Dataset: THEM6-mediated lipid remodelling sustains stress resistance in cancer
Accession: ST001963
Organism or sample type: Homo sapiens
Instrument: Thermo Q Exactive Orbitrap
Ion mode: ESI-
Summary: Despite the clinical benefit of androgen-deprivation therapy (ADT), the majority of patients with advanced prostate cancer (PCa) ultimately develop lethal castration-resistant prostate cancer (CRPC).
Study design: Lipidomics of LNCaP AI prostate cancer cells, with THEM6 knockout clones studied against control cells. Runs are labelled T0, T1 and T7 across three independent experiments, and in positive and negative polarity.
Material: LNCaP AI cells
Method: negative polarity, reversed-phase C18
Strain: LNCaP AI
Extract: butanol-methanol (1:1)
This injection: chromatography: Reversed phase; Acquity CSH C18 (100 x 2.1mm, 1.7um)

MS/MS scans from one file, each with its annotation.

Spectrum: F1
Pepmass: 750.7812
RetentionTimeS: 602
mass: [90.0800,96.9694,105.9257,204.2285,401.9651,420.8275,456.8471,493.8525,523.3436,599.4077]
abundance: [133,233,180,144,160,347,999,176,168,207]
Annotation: Unknown.

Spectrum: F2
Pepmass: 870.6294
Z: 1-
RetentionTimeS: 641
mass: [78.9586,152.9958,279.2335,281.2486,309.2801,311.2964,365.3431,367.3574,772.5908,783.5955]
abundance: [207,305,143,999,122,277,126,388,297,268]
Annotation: PS 42:2, C48H90NO10P, [M-H]-; phosphatidylserine by its class-specific fragments.

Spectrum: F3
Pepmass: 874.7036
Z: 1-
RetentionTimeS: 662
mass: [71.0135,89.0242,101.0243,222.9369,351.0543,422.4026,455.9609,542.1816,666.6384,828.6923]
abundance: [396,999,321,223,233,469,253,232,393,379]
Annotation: [M+CH3COO]- of HexCer 41:0;O3, C47H93NO9.

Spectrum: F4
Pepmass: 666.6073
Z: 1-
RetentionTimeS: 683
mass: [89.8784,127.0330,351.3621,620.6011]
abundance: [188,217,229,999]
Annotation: Ion formula C41H80NO5-; adduct and structure open.

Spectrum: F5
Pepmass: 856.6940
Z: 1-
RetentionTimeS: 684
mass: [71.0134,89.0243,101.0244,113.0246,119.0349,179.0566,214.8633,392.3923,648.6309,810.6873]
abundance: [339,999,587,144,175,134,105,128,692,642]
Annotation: Ion formula C49H94NO10-; adduct and structure open.

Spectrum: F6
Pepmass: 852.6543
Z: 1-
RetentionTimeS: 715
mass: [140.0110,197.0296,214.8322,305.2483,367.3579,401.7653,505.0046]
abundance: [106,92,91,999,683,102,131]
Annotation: Head-group and chain ions give phosphatidylethanolamine: PE 20:3_24:0, C49H92NO8P, [M-H]-.

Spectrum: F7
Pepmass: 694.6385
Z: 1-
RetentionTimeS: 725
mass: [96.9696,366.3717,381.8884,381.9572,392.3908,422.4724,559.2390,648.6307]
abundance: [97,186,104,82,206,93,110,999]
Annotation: Assigned ions: 648.6307 C42H82NO3-, 392.3908 C26H50NO-. Ion formula C43H84NO5-; adduct and structure open.
